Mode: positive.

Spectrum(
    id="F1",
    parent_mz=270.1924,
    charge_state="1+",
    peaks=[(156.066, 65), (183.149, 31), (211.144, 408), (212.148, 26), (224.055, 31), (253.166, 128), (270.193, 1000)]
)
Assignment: Likely formula C12H23N5O2 ([M+H]+, ion C12H24N5O2+). Likely class: Carboxylic acids and derivatives. Confidence 0.99. Eluted at 40 s.
Chance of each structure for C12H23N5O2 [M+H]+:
43% cyclo(L-Leu-Arg), CC(C)CC1NC(=O)C(CCCNC(=N)N)NC1=O
4% CCC(C)C1NC(=O)C(CCCNC(=N)N)NC1=O (in silico)
53% other
Assigned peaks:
183.149: C10H19N2O+ (loss of C2H5N3O)
211.144: C11H19N2O2+ (loss of CH5N3)
253.166: C12H21N4O2+ (loss of NH3)
270.193: C12H24N5O2+ precursor

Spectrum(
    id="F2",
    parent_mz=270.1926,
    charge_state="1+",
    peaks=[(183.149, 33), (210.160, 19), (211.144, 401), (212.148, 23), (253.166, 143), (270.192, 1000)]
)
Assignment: Likely formula C12H23N5O2 ([M+H]+, ion C12H24N5O2+). Likely class: Carboxylic acids and derivatives. Confidence 0.99. Eluted at 45 s.
Chance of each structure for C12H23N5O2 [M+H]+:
43% cyclo(L-Leu-Arg), CC(C)CC1NC(=O)C(CCCNC(=N)N)NC1=O
4% CCC(C)C1NC(=O)C(CCCNC(=N)N)NC1=O (in silico)
53% other
Assigned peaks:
183.149: C10H19N2O+ (loss of C2H5N3O)
210.160: C11H20N3O+ (loss of CH4N2O)
211.144: C11H19N2O2+ (loss of CH5N3)
253.166: C12H21N4O2+ (loss of NH3)
270.192: C12H24N5O2+ precursor

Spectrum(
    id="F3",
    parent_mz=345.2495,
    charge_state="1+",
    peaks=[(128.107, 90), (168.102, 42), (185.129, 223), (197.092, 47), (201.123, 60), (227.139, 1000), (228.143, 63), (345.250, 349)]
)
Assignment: Likely formula C16H32N4O4 ([M+H]+, ion C16H33N4O4+). Confidence 0.96. Eluted at 47 s.
Chance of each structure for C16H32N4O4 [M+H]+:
19% CC(=O)NCCCCCNC(=O)CCC(=O)N(O)CCCCCN (in silico)
81% other
Assigned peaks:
128.107: C7H14NO+
168.102: C9H14NO2+
185.129: C9H17N2O2+
201.123: C9H17N2O3+
227.139: C11H19N2O3+
345.250: C16H33N4O4+ precursor

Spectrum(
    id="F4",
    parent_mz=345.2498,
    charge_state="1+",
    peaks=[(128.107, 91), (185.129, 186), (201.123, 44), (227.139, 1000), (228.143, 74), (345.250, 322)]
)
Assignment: Likely formula C16H32N4O4 ([M+H]+, ion C16H33N4O4+). Confidence 0.97. Eluted at 52 s.
Chance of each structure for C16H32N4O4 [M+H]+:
19% CC(=O)NCCCCCNC(=O)CCC(=O)N(O)CCCCCN (in silico)
81% other
Assigned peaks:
128.107: C7H14NO+
185.129: C9H17N2O2+
201.123: C9H17N2O3+
227.139: C11H19N2O3+
345.250: C16H33N4O4+ precursor

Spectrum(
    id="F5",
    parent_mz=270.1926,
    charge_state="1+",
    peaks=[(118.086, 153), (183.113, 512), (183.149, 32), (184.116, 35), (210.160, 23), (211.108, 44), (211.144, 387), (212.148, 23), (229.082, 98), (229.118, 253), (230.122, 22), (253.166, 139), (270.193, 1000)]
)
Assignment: Likely formula C12H23N5O2 ([M+H]+, ion C12H24N5O2+). Likely class: Carboxylic acids and derivatives. Confidence 0.96. Eluted at 55 s.
Chance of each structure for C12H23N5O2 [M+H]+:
50% cyclo(L-Leu-Arg), CC(C)CC1NC(=O)C(CCCNC(=N)N)NC1=O
6% CCC(C)C1NC(=O)C(CCCNC(=N)N)NC1=O (in silico)
44% other
Assigned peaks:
118.086: C5H12NO2+
183.113: C9H15N2O2+ (loss of C3H9N3)
183.149: C10H19N2O+ (loss of C2H5N3O)
210.160: C11H20N3O+ (loss of CH4N2O)
211.144: C11H19N2O2+ (loss of CH5N3)
253.166: C12H21N4O2+ (loss of NH3)
270.193: C12H24N5O2+ precursor

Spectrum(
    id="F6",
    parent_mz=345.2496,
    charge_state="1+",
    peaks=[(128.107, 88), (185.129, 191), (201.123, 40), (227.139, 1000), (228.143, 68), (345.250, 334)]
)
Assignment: Likely formula C16H32N4O4 ([M+H]+, ion C16H33N4O4+). Confidence 0.97. Eluted at 58 s.
Chance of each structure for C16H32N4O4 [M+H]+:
19% CC(=O)NCCCCCNC(=O)CCC(=O)N(O)CCCCCN (in silico)
81% other
Assigned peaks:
128.107: C7H14NO+
185.129: C9H17N2O2+
201.123: C9H17N2O3+
227.139: C11H19N2O3+
345.250: C16H33N4O4+ precursor

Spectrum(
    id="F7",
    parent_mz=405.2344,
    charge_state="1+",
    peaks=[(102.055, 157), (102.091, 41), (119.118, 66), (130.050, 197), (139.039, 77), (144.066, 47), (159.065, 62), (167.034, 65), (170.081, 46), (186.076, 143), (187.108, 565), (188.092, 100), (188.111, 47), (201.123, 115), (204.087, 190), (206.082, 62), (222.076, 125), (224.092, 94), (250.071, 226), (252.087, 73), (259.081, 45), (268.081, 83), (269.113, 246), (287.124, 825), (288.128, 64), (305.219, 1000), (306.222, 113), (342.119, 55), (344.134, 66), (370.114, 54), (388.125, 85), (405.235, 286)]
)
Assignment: Likely formula C17H32N4O7 ([M+H]+, ion C17H33N4O7+). Likely class: Fatty Acyls. Confidence 0.95. Eluted at 58 s.
Chance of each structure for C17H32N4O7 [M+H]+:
18% NCCCCCN(O)C(=O)CCC(=O)NCCCCN(O)C(=O)CCC(=O)O (in silico)
82% other
Assigned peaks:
102.055: C4H8NO2+
102.091: C5H12NO+
119.118: C5H15N2O+
130.050: C5H8NO3+
139.039: C7H7O3+
144.066: C6H10NO3+
159.065: C7H11O4+
167.034: C8H7O4+
170.081: C8H12NO3+
186.076: C8H12NO4+
187.108: C8H15N2O3+
188.092: C8H14NO4+
201.123: C9H17N2O3+
204.087: C8H14NO5+
206.082: C11H12NO3+
222.076: C11H12NO4+
259.081: C11H15O7+
287.124: C12H19N2O6+
305.219: C13H29N4O4+
405.235: C17H33N4O7+ precursor

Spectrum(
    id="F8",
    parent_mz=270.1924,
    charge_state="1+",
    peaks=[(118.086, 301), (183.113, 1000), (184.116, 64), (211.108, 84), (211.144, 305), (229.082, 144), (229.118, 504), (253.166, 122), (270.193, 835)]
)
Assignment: Likely formula C12H23N5O2 ([M+H]+, ion C12H24N5O2+). Likely class: Carboxylic acids and derivatives. Confidence 0.95. Eluted at 61 s.
Chance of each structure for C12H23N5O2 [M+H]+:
50% cyclo(L-Leu-Arg), CC(C)CC1NC(=O)C(CCCNC(=N)N)NC1=O
6% CCC(C)C1NC(=O)C(CCCNC(=N)N)NC1=O (in silico)
44% other
Assigned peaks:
118.086: C5H12NO2+
183.113: C9H15N2O2+ (loss of C3H9N3)
211.144: C11H19N2O2+ (loss of CH5N3)
253.166: C12H21N4O2+ (loss of NH3)
270.193: C12H24N5O2+ precursor

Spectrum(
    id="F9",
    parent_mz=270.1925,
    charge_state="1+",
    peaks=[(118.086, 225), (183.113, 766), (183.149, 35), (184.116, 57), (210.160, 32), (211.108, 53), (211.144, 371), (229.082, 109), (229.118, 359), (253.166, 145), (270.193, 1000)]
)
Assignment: Likely formula C12H23N5O2 ([M+H]+, ion C12H24N5O2+). Likely class: Carboxylic acids and derivatives. Confidence 0.95. Eluted at 66 s.
Chance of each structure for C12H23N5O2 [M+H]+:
50% cyclo(L-Leu-Arg), CC(C)CC1NC(=O)C(CCCNC(=N)N)NC1=O
6% CCC(C)C1NC(=O)C(CCCNC(=N)N)NC1=O (in silico)
44% other
Assigned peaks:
118.086: C5H12NO2+
183.113: C9H15N2O2+ (loss of C3H9N3)
183.149: C10H19N2O+ (loss of C2H5N3O)
210.160: C11H20N3O+ (loss of CH4N2O)
211.144: C11H19N2O2+ (loss of CH5N3)
253.166: C12H21N4O2+ (loss of NH3)
270.193: C12H24N5O2+ precursor

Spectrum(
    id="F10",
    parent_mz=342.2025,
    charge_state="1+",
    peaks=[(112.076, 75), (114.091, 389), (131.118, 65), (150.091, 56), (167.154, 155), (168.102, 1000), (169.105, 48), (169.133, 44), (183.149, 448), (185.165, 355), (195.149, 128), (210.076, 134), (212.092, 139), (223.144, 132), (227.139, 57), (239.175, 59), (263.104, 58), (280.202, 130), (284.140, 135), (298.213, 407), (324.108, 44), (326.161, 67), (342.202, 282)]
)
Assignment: Ion formula probably C16H28N3O5+. Confidence 0.82. Eluted at 66 s.
Assigned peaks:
112.076: C6H10NO+
114.091: C6H12NO+
131.118: C6H15N2O+
150.091: C9H12NO+
167.154: C10H19N2+
168.102: C9H14NO2+
169.133: C9H17N2O+
183.149: C10H19N2O+
185.165: C10H21N2O+
195.149: C11H19N2O+
210.076: C10H12NO4+
212.092: C10H14NO4+
223.144: C12H19N2O2+
227.139: C11H19N2O3+
239.175: C13H23N2O2+
280.202: C15H26N3O2+ (loss of CH2O3)
298.213: C15H28N3O3+ (loss of CO2)
342.202: C16H28N3O5+ precursor

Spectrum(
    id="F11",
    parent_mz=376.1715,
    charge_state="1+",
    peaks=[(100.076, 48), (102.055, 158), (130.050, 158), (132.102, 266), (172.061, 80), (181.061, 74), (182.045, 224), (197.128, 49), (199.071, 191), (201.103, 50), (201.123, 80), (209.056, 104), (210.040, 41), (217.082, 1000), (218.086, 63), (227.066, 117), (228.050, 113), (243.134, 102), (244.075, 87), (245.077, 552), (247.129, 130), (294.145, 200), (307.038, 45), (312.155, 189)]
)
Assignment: Likely formula C15H25N3O8 ([M+H]+, ion C15H26N3O8+). Confidence 1.00. Eluted at 75 s.
Assigned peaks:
100.076: C5H10NO+
102.055: C4H8NO2+
130.050: C5H8NO3+
132.102: C6H14NO2+
172.061: C7H10NO4+
181.061: C8H9N2O3+
182.045: C8H8NO4+
197.128: C10H17N2O2+
199.071: C8H11N2O4+
201.103: C12H13N2O+
201.123: C9H17N2O3+
217.082: C8H13N2O5+
227.066: C9H11N2O5+
228.050: C9H10NO6+
243.134: C11H19N2O4+
245.077: C9H13N2O6+
247.129: C10H19N2O5+
294.145: C14H20N3O4+ (loss of CH6O4)
312.155: C14H22N3O5+ (loss of CH2O2 + H2O)

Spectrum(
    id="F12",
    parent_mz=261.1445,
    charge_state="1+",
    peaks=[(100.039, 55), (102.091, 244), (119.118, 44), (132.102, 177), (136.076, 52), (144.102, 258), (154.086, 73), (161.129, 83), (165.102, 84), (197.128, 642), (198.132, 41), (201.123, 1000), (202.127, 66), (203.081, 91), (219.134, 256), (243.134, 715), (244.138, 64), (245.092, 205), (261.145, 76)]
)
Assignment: Likely formula C11H20N2O5 ([M+H]+, ion C11H21N2O5+). Likely class: Fatty Acyls. Confidence 0.99. Eluted at 81 s.
Chance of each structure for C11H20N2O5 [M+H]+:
20% CC(=O)N(O)CCCCCNC(=O)CCC(=O)O (in silico)
80% other
Assigned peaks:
100.039: C4H6NO2+
102.091: C5H12NO+
119.118: C5H15N2O+
132.102: C6H14NO2+
136.076: C8H10NO+
144.102: C7H14NO2+
154.086: C8H12NO2+
161.129: C7H17N2O2+
165.102: C9H13N2O+ (loss of C2H8O4)
197.128: C10H17N2O2+ (loss of CH2O2 + H2O)
201.123: C9H17N2O3+ (loss of C2H4O2)
219.134: C9H19N2O4+ (loss of C2H2O)
243.134: C11H19N2O4+ (loss of H2O)
261.145: C11H21N2O5+ precursor

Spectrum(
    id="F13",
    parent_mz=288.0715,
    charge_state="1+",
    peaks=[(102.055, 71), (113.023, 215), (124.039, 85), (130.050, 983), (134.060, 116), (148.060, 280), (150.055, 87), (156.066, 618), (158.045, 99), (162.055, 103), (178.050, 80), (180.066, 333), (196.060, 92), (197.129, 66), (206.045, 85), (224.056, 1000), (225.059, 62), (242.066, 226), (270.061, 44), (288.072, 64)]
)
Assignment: The ion is C11H14NO8+. Likely class: Carboxylic acids and derivatives. Confidence 1.00. Eluted at 89 s.
Assigned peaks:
102.055: C4H8NO2+
113.023: C5H5O3+
124.039: C6H6NO2+
130.050: C5H8NO3+
134.060: C8H8NO+
148.060: C5H10NO4+
150.055: C8H8NO2+
156.066: C7H10NO3+
158.045: C6H8NO4+
162.055: C9H8NO2+
178.050: C9H8NO3+
180.066: C9H10NO3+
196.060: C9H10NO4+ (loss of C2H4O4)
206.045: C10H8NO4+ (loss of CH6O4)
224.056: C10H10NO5+ (loss of CH2O2 + H2O)
242.066: C10H12NO6+ (loss of CH2O2)
270.061: C11H12NO7+ (loss of H2O)
288.072: C11H14NO8+ precursor

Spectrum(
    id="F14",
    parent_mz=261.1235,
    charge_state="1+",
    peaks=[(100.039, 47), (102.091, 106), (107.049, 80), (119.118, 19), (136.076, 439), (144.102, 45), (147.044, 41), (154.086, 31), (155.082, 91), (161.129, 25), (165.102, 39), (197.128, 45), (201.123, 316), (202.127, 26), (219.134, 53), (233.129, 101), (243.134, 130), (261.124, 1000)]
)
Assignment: [M+H]+ of C14H16N2O3: cyclo(tyrosyl-prolyl), O=C1NC(Cc2ccc(O)cc2)C(=O)N2CCCC12, or an isomer much like it. Likely class: Carboxylic acids and derivatives. Confidence 0.96. Eluted at 93 s.
Chance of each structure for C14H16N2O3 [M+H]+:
50% cyclo(tyrosyl-prolyl), O=C1NC(Cc2ccc(O)cc2)C(=O)N2CCCC12
50% other
Assigned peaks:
100.039: C4H6NO2+
102.091: C5H12NO+
107.049: C7H7O+
136.076: C8H10NO+
147.044: C9H7O2+
154.086: C8H12NO2+
155.082: C7H11N2O2+
165.102: C9H13N2O+ (loss of C5H4O2)
233.129: C13H17N2O2+ (loss of CO)
261.124: C14H17N2O3+ precursor

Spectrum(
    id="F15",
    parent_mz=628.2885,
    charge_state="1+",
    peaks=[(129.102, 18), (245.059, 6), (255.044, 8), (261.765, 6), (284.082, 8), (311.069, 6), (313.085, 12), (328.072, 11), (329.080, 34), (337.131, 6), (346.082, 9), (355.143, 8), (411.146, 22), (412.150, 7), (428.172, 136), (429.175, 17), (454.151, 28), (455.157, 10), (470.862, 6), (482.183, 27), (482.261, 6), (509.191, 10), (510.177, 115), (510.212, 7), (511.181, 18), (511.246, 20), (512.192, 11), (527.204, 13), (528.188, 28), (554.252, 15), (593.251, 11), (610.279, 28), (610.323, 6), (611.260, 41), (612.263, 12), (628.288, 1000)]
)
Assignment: Formula C30H38FN7O7 ([M+H]+), rings plus double bonds: 15. No structure assigned. Eluted at 96 s.
Assigned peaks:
129.102: C6H13N2O+
245.059: C10H6FN6O+
311.069: C14H8FN6O2+
328.072: C19H10N3O3+
346.082: C19H12N3O4+
355.143: C23H19N2O2+
411.146: C21H20FN4O4+
454.151: C22H21FN5O5+
482.261: C22H36N5O7+
510.177: C25H25FN5O6+
512.192: C25H27FN5O6+
527.204: C25H28FN6O6+
528.188: C25H27FN5O7+
593.251: C30H34FN6O6+ (loss of H2O + NH3)
610.279: C30H37FN7O6+ (loss of H2O)
611.260: C30H36FN6O7+ (loss of NH3)
628.288: C30H39FN7O7+ precursor

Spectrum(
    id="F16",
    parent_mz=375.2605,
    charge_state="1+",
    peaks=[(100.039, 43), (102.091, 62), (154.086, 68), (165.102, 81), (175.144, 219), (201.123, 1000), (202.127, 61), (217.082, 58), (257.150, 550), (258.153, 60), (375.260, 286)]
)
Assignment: Likely formula C17H34N4O5 ([M+H]+, ion C17H35N4O5+). Confidence 0.97. Eluted at 111 s.
Chance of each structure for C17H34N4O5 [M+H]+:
19% CCC(=O)N(O)CCCCCNC(=O)CCC(=O)N(O)CCCCCN (in silico)
81% other
Assigned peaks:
100.039: C4H6NO2+
102.091: C5H12NO+
154.086: C8H12NO2+
165.102: C9H13N2O+
175.144: C8H19N2O2+
201.123: C9H17N2O3+
217.082: C8H13N2O5+
257.150: C12H21N2O4+
375.260: C17H35N4O5+ precursor

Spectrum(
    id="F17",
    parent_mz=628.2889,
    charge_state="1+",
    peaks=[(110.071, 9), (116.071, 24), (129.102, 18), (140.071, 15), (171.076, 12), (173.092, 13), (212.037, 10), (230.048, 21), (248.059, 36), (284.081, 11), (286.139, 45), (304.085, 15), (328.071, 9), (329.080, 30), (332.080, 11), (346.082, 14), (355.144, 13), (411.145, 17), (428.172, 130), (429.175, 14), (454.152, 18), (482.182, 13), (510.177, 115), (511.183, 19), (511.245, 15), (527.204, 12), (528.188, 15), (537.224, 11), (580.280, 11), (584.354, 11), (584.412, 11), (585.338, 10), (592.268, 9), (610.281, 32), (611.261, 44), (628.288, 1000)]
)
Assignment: Formula C30H38FN7O7 ([M+H]+), rings plus double bonds: 15. No structure assigned. Eluted at 116 s.
Assigned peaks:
110.071: C5H8N3+
116.071: C5H10NO2+
129.102: C6H13N2O+
140.071: C7H10NO2+
171.076: C7H11N2O3+
173.092: C7H13N2O3+
248.059: C12H9FN2O3+•
284.081: C18H10N3O+
286.139: C12H20N3O5+
304.085: C13H11FN5O3+
332.080: C14H11FN5O4+
355.144: C23H19N2O2+
411.145: C23H23O7+
454.152: C22H21FN5O5+
510.177: C25H25FN5O6+
527.204: C25H28FN6O6+
528.188: C25H27FN5O7+
537.224: C27H30FN6O5+ (loss of C3H9NO2)
592.268: C30H35FN7O5+ (loss of 2 H2O)
610.281: C30H37FN7O6+ (loss of H2O)
611.261: C30H36FN6O7+ (loss of NH3)
628.288: C30H39FN7O7+ precursor

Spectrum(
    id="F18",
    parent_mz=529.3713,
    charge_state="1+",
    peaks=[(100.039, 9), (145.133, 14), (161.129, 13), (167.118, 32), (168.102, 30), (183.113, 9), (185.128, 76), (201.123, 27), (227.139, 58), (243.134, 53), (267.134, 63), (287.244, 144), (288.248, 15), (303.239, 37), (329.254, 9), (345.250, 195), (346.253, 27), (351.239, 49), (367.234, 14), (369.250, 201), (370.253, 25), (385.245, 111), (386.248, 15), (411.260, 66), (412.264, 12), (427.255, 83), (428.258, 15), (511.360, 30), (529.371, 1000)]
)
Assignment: Likely formula C25H48N6O6 ([M+H]+, ion C25H49N6O6+). Confidence 0.98. Eluted at 118 s.
Chance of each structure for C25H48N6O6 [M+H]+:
5% CC(=O)NCCCCCNC(=O)CCC(=O)NCCCCCNC(=O)CCC(=O)N(O)CCCCCN (in silico)
4% CC(=O)NCCCCCNC(=O)CCC(=O)N(O)CCCCCNC(=O)CCC(=O)NCCCCCN (in silico)
3% CC(=O)NCCCCCNC(=O)CCC(=O)NCCCCCNC(=O)CCC(=O)NCCCCCNO
88% other
Assigned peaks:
100.039: C4H6NO2+
145.133: C7H17N2O+
161.129: C7H17N2O2+
167.118: C9H15N2O+
168.102: C9H14NO2+
183.113: C9H15N2O2+
185.128: C9H17N2O2+
201.123: C9H17N2O3+
227.139: C11H19N2O3+
243.134: C11H19N2O4+
267.134: C13H19N2O4+
287.244: C14H31N4O2+
303.239: C14H31N4O3+
329.254: C16H33N4O3+
345.250: C16H33N4O4+
351.239: C18H31N4O3+
367.234: C18H31N4O4+
369.250: C18H33N4O4+
385.245: C18H33N4O5+
411.260: C20H35N4O5+
427.255: C20H35N4O6+
511.360: C25H47N6O5+ (loss of H2O)
529.371: C25H49N6O6+ precursor

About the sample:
Sample origin: Chryseobacterium sp. OV705
Instrument: Q Exactive
Strain: Chryseobacterium sp. OV705
Medium: R2A
Extract: methanol-water (1:1)
Material: culture supernatant
Method: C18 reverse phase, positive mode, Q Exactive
Study: Populus trees 153 microbial isolates
Keywords: Populus tree, Plant-microbiome
